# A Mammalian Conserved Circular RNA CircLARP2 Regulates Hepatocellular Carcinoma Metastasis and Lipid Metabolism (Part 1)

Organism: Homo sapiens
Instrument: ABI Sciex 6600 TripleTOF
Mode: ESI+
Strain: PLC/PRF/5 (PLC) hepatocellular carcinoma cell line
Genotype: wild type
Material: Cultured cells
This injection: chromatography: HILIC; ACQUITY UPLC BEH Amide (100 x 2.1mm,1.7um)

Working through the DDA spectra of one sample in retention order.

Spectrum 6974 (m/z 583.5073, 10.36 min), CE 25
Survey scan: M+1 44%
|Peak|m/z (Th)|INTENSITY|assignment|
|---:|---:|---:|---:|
|1|279.2676|10000|C19H35O+|
|2|95.0858|4399|C7H11+|
|3|81.0703|4104|C6H9+|
|4|121.1011|3447|C9H13+|
|5|93.0701|2939|C7H9+|
|6|97.0650|2810|C6H9O+|
|7|583.5071|2485|precursor|
|8|109.1012|2477|C8H13+|
|9|135.1166|2292|C10H15+|
|10|83.0859|2251|C6H11+|
|11|107.0856|2125|C8H11+|
|12|79.0546|2069|C6H7+|
|13|97.1014|2058|C7H13+|
|14|119.0855|1710|C9H11+|
|15|91.0545|1610|C7H7+|
|16|105.0700|1382|C8H9+|
|17|203.1792|1188|C15H23+|
|18|133.1011|1186|C10H13+|
|19|123.1167|1010|C9H15+|
|20|131.0852|941|C10H11+|
|21|111.1168|856|C8H15+|
|22|149.1322|811|C11H17+|
|23|117.0698|732|C9H9+|
|24|85.1016|731|C6H13+|
|25|147.1167|710|C11H15+|
|26|285.2211|635|C20H29O+|
|27|145.1007|627|C11H13+|
|28|171.1166|562|C13H15+|
What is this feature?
Tentative composition C39H67O3+.

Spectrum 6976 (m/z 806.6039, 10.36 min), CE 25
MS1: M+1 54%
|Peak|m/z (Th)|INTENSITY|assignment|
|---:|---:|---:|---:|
|1|184.0728|10000|C5H15NO4P+|
|2|806.6016|533|precursor|
|3|86.0968|380||
|4|124.9997|162||
What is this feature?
Likely formula C47H84NO7P ([M+H]+, ion C47H85NO7P+).

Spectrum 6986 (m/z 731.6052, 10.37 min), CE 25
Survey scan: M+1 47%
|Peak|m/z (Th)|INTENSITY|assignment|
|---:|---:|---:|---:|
|1|184.0729|10000|C5H15NO4P+|
|2|590.5210|353||
|3|86.0968|308||
|4|124.9998|152||
What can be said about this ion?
Composition C41H84N2O6P+; not identified further.

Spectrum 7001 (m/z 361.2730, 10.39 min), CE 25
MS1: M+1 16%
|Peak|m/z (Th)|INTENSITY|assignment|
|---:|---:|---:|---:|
|1|361.2730|10000|precursor|
|2|119.0855|4976|C9H11+|
|3|95.0858|4436|C7H11+|
|4|91.0546|4302|C7H7+|
|5|93.0702|4197|C7H9+|
|6|81.0703|4104|C6H9+|
|7|203.1792|3667|C15H23+|
|8|133.1010|3442|C10H13+|
|9|129.0543|3350|C6H9O3+|
|10|105.0700|3198|C8H9+|
|11|79.0546|2915|C6H7+|
|12|121.1012|2681|C9H13+|
|13|107.0857|2649|C8H11+|
|14|131.0854|2139|C10H11+|
|15|117.0701|1694|C9H9+|
|16|147.1166|1688|C11H15+|
|17|109.1013|1638|C8H13+|
|18|269.2260|1542|C20H29+ (C3H8O3 lost)|
|19|145.1009|1448|C11H13+|
|20|97.0651|1427|C6H9O+|
|21|157.1009|1423|C12H13+|
|22|135.1167|1373|C10H15+|
|23|171.1164|1276|C13H15+|
|24|185.1324|1040|C14H17+|
|25|161.1320|1038|C12H17+|
|26|83.0860|834|C6H11+|
|27|175.1475|827|C13H19+|
|28|123.0804|795|C8H11O+|
Identity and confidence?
Composition C23H37O3+; not identified further. May be an in-source fragment.

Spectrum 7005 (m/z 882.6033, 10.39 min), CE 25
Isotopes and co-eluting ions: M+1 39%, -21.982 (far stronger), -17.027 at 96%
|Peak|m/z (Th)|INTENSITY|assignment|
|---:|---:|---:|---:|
|1|605.5491|10000|C39H73O4+|
|2|699.5306|651||
|3|95.0858|411|C7H11+|
|4|265.2517|397||
|5|81.0703|308||
|6|109.1012|290||
|7|97.1014|280||
|8|823.5252|271||
|9|83.0858|229||
|10|184.0730|226||
|11|882.6078|206|precursor|
|12|146.9813|204||
|13|111.1170|195||
|14|123.1166|165||
|15|85.1014|157||
|16|121.1011|149||
|17|267.2678|147||
|18|341.3045|140||
|19|86.0966|134||
|20|305.9802|109||
|21|339.2886|109||
|22|135.1170|107||
Annotation?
Likely formula C45H85O13P ([M+NH4]+, ion C45H89NO13P+).

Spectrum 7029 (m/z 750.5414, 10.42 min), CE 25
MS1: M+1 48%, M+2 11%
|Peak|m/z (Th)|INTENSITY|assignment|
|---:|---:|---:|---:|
|1|387.2886|10000|C25H39O3+|
|2|361.2730|6001|C23H37O3+|
|3|390.2764|3193|C20H41NO4P+|
|4|364.2603|3035|C18H39NO4P+|
|5|95.0857|1377|C7H11+|
|6|81.0703|1266|C6H9+|
|7|93.0700|1193|C7H9+|
|8|119.0857|1182|C9H11+|
|9|203.1790|1070|C15H23+|
|10|79.0547|1041|C6H7+|
|11|107.0857|995|C8H11+|
|12|91.0546|974|C7H7+|
|13|133.1013|925|C10H13+|
|14|266.2836|917|C18H36N+|
|15|105.0700|859|C8H9+|
|16|121.1013|850|C9H13+|
|17|109.1014|783|C8H13+|
|18|131.0856|749|C10H11+|
|19|292.2995|671|C20H38N+|
|20|147.1164|594|C11H15+|
|21|117.0699|573|C9H9+|
|22|135.1166|555|C10H15+|
|23|269.2267|546|C20H29+|
|24|129.0547|462|C6H9O3+|
|25|145.1010|461|C11H13+|
|26|97.0652|419|C6H9O+|
|27|83.0858|418|C6H11+|
|28|171.1168|396||
What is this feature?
Composition C43H77NO7P+; not identified further.

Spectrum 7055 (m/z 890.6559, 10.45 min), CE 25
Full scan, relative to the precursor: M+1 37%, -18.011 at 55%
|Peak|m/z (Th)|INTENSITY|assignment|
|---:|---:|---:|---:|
|1|264.2680|10000|C18H34N+|
|2|548.5391|4717|C36H70NO2+|
|3|282.2787|1174|C18H36NO+|
|4|530.5288|1104|C36H68NO+|
|5|872.6435|1021||
|6|705.5805|959||
|7|252.2681|825|C17H34N+|
|8|518.5287|394||
|9|284.2946|246||
|10|532.5430|208||
|11|710.5938|204||
What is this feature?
Likely formula C48H91NO13 ([M+H]+, ion C48H92NO13+).

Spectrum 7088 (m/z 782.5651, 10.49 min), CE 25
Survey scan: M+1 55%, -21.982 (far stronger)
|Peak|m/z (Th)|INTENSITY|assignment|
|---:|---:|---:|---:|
|1|184.0729|10000||
|2|146.9814|8501|C2H5NaO4P+|
|3|599.4996|6987|C37H68NaO4+|
|4|782.5661|5234|precursor|
|5|723.4921|4927|C39H73NaO8P+ (C3H9N lost)|
|6|577.5179|2769||
|7|86.0968|2595|C5H12N+|
|8|467.2517|411||
|9|185.0772|367||
|10|95.0857|223||
|11|124.9998|183||
|12|441.2381|156||
|13|109.1011|155||
|14|265.2519|142||
|15|186.0771|140||
|16|83.0860|126||
|17|81.0702|119||
|18|239.2362|118||
|19|97.1011|110||
|20|526.3256|103||
What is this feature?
Composition C42H82NNaO8P+; not identified further.

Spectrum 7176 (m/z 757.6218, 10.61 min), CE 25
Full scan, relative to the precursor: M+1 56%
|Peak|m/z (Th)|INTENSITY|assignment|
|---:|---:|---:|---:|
|1|184.0729|10000|C5H15NO4P+|
|2|185.0765|671||
|3|86.0968|322||
|4|616.5369|177||
|5|124.9999|162||
Best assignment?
Level 3: SM 38:2;O2 | C43H85N2O6P | [M+H]+.

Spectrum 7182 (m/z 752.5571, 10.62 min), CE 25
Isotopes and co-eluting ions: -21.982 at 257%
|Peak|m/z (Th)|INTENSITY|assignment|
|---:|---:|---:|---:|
|1|611.5386|10000|C41H71O3+|
|2|85.1016|2744|C6H13+|
|3|97.1014|1119|C7H13+|
|4|83.0860|950|C6H11+|
|5|81.0702|580|C6H9+|
|6|111.1169|573|C8H15+|
|7|95.0858|560|C7H11+|
|8|388.2912|472||
|9|362.2767|457||
|10|356.2950|429|C24H38NO+|
|11|99.1170|414|C7H15+|
|12|389.2957|371||
|13|363.2805|335||
|14|113.1326|320||
|15|361.2719|311||
|16|109.1014|307||
|17|121.1009|249||
|18|387.2880|249||
|19|93.0701|226||
|20|91.0546|221||
|21|391.2818|216||
|22|119.0852|214||
|23|133.1010|198||
|24|225.2572|197||
|25|281.2842|197||
|26|107.0856|193||
|27|155.1794|193||
|28|184.0732|192||
Annotation?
Composition C43H79NO7P+; not identified further. Likely class: Glycerophospholipids.

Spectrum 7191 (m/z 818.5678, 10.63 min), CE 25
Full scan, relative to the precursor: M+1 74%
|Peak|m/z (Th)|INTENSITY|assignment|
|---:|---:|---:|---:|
|1|184.0730|10000|C5H15NO4P+|
|2|677.5490|8960||
|3|95.0858|650|C7H11+|
|4|81.0703|512|C6H9+|
|5|91.0546|411|C7H7+|
|6|131.0853|410|C10H11+|
|7|93.0703|408|C7H9+|
|8|293.2827|400||
|9|86.0967|398||
|10|109.1013|395||
|11|367.3198|349||
|12|79.0547|341||
|13|97.1016|338||
|14|119.0854|322||
|15|83.0859|306||
|16|105.0701|281||
|17|121.1013|265||
|18|354.2771|264||
|19|633.5714|264||
|20|107.0857|261||
|21|145.1012|242||
|22|117.0698|231||
|23|135.1162|188||
|24|133.1006|179||
|25|124.9997|174||
|26|123.1166|172||
|27|159.1168|151||
|28|385.2747|146||
Which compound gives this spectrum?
Composition C47H81NO8P+; not identified further.

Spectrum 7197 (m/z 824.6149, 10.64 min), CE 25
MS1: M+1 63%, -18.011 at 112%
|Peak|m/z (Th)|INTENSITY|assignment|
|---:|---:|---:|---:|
|1|184.0730|10000|C5H15NO4P+|
|2|824.6139|535|precursor|
|3|86.0968|432|C5H12N+|
|4|162.9555|359||
|5|765.4817|326||
|6|124.9998|167||
Which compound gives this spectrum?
Composition C47H87NO8P+; not identified further.

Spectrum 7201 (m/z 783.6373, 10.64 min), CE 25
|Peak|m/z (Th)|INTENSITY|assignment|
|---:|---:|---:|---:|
|1|184.0729|10000|C5H15NO4P+|
|2|146.9815|2158||
|3|600.5031|1824||
|4|724.4953|1310||
|5|86.0968|853|C5H12N+|
|6|578.5215|723||
|7|185.0765|290||
|8|599.4991|236||
|9|124.9999|184||
|10|723.4913|111||
|11|147.9850|107||
|12|577.5145|102||
Identity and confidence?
Likely formula C45H87N2O6P ([M+H]+, ion C45H88N2O6P+). Likely class: Sphingolipids.

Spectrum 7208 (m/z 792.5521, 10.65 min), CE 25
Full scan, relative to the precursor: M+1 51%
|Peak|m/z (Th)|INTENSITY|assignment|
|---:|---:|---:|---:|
|1|651.5333|10000||
|2|95.0858|935|C7H11+|
|3|81.0703|728|C6H9+|
|4|91.0546|707|C7H7+|
|5|341.3041|611||
|6|109.1014|576|C8H13+|
|7|93.0701|551|C7H9+|
|8|119.0855|512|C9H11+|
|9|85.1016|512|C6H13+|
|10|131.0853|511|C10H11+|
|11|79.0546|495|C6H7+|
|12|105.0701|453|C8H9+|
|13|97.1015|417|C7H13+|
|14|184.0732|390||
|15|145.1011|365||
|16|117.0702|357||
|17|354.2793|354||
|18|83.0859|345||
|19|267.2680|308||
|20|107.0858|303||
|21|133.1011|299||
|22|123.1167|294||
|23|607.5547|268||
|24|111.1168|254||
|25|121.1013|245||
|26|201.1636|233||
|27|385.2747|230||
|28|159.1163|227||
Annotation?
Fragments are those of a phosphatidylethanolamine. Mass fits PE 40:6, C45H78NO8P, as [M+H]+.

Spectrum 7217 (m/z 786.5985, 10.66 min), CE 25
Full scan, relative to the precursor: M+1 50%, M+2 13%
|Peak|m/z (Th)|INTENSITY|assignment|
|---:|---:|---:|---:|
|1|184.0729|10000|C5H15NO4P+|
|2|786.5993|406|precursor|
|3|86.0968|378||
|4|124.9997|177||
What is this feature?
Composition C44H85NO8P+; not identified further.

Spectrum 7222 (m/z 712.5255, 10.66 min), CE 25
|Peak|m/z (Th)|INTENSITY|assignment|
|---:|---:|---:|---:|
|1|349.2730|10000|C22H37O3+|
|2|364.2603|4316|C22H36O4+•|
|3|257.2258|1622|C19H29+|
|4|191.1790|1285|C14H23+|
|5|93.0702|1198|C7H9+|
|6|121.1012|1104|C9H13+|
|7|266.2836|1093|C18H36N+|
|8|95.0858|1051|C7H11+|
|9|81.0703|1010|C6H9+|
|10|107.0857|835|C8H11+|
|11|129.0545|800|C6H9O3+|
|12|135.1167|743|C10H15+|
|13|109.1013|685|C8H13+|
|14|159.1166|526|C12H15+|
|15|79.0546|508|C6H7+|
|16|83.0859|441|C6H11+|
|17|363.2885|439||
|18|97.0651|439|C6H9O+|
|19|131.0855|420|C10H11+|
|20|279.2676|380||
|21|105.0701|347||
|22|145.1010|347||
|23|275.2356|321||
|24|149.1321|321||
|25|119.0853|309||
|26|173.1321|300||
|27|91.0545|297||
|28|335.2570|293||
What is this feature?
Composition C40H75NO7P+; not identified further.

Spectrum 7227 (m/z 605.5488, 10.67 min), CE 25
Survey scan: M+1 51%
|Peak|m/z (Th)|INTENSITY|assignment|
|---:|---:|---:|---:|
|1|605.5490|10000|precursor|
|2|95.0858|1879|C7H11+|
|3|81.0703|1257|C6H9+|
|4|109.1013|1228|C8H13+|
|5|97.1014|1143|C7H13+|
|6|83.0859|1111|C6H11+|
|7|265.2522|851|C18H33O+|
|8|85.1016|817|C6H13+|
|9|111.1170|667|C8H15+|
|10|123.1168|595|C9H15+|
|11|135.1166|594|C10H15+|
|12|121.1011|578|C9H13+|
|13|267.2678|437|C18H35O+|
|14|149.1323|331|C11H17+|
|15|137.1322|293|C10H17+|
|16|247.2417|284|C18H31+|
|17|341.3044|226|C21H41O3+|
|18|107.0857|200|C8H11+|
|19|151.1480|199|C11H19+|
|20|93.0702|187|C7H9+|
|21|165.1635|144|C12H21+|
|22|125.1323|140|C9H17+|
|23|163.1477|128|C12H19+|
|24|249.2575|126|C18H33+|
|25|99.1172|120|C7H15+|
|26|79.0545|101|C6H7+|
|27|153.1272|87|C10H17O+|
|28|99.0806|79|C6H11O+|
What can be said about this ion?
Composition C39H73O4+; not identified further.

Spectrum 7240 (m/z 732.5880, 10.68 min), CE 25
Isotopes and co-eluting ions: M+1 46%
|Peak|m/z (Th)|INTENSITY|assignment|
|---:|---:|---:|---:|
|1|184.0729|10000|C5H15NO4P+|
|2|732.5882|370|precursor|
|3|86.0968|317||
|4|124.9997|153||
Identity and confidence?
Likely formula C41H82NO7P ([M+H]+, ion C41H83NO7P+).

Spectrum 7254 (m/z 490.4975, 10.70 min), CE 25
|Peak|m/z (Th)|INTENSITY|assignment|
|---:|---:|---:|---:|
|1|252.2680|10000|C17H34N+|
|2|490.4976|1133|precursor|
|3|256.2630|175||
|4|95.0859|166||
|5|81.0703|144||
|6|239.2361|128||
|7|109.1013|127||
What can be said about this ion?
Tentative composition C33H64NO+.

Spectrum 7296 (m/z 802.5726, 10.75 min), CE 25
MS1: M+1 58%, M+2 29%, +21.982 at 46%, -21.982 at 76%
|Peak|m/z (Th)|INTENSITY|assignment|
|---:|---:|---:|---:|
|1|413.3041|10000||
|2|390.2759|4429|C20H41NO4P+|
|3|95.0858|1171|C7H11+|
|4|81.0703|1116|C6H9+|
|5|93.0702|1050|C7H9+|
|6|184.0730|980|C5H15NO4P+|
|7|91.0546|977|C7H7+|
|8|292.2993|920|C20H38N+|
|9|121.1012|899|C9H13+|
|10|119.0856|861|C9H11+|
|11|133.1010|778|C10H13+|
|12|79.0546|730|C6H7+|
|13|107.0857|709|C8H11+|
|14|131.0854|685|C10H11+|
|15|105.0700|680|C8H9+|
|16|117.0699|651|C9H9+|
|17|109.1013|536|C8H13+|
|18|145.1010|536|C11H13+|
|19|135.1165|479|C10H15+|
|20|159.1167|460|C12H15+|
|21|147.1164|406|C11H15+|
|22|171.1165|389||
|23|173.1320|363||
|24|617.5490|322||
|25|161.1323|321||
|26|661.5551|321||
|27|143.0853|289||
|28|129.0697|279||
What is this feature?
Composition C47H81NO7P+; not identified further. Likely class: Glycerophospholipids.

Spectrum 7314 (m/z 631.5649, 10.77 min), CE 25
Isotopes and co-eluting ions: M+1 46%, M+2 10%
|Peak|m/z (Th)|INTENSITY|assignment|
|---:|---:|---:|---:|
|1|631.5646|10000|precursor|
|2|341.3045|6567|C21H41O3+|
|3|95.0858|2751|C7H11+|
|4|109.1013|1841|C8H13+|
|5|81.0703|1707|C6H9+|
|6|97.1014|1176|C7H13+|
|7|83.0859|1074|C6H11+|
|8|85.1016|930|C6H13+|
|9|123.1168|855|C9H15+|
|10|111.1171|645|C8H15+|
|11|121.1011|616|C9H13+|
|12|273.2568|530||
|13|161.1324|511|C12H17+|
|14|267.2673|509||
|15|395.3150|488|C24H43O4+|
|16|97.0651|446|C6H9O+|
|17|107.0857|418|C8H11+|
|18|135.1166|411|C10H15+|
|19|137.1325|393|C10H17+|
|20|93.0700|317|C7H9+|
|21|133.1006|311|C10H13+|
|22|175.1480|267|C13H19+|
|23|147.1166|263|C11H15+|
|24|79.0547|226||
|25|119.0854|209||
|26|125.1323|199||
|27|151.1476|186||
|28|91.0542|186||
Annotation?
Composition C41H75O4+; not identified further.

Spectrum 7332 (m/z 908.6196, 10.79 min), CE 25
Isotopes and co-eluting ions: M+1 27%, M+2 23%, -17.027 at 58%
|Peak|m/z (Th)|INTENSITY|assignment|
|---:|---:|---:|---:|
|1|631.5646|10000|C41H75O4+|
|2|341.3044|3623|C21H41O3+|
|3|95.0858|552|C7H11+|
|4|305.9795|463||
|5|81.0702|428|C6H9+|
|6|109.1012|312||
|7|273.2571|292||
|8|83.0858|215||
|9|395.3147|209||
|10|123.1168|203||
|11|97.1016|195||
|12|267.2671|192||
|13|85.1019|157||
|14|111.1168|150||
|15|161.1320|148||
|16|121.1015|146||
|17|137.1325|133||
|18|97.0647|112||
What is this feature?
Level 3: PI 38:2 | C47H87O13P | [M+NH4]+.
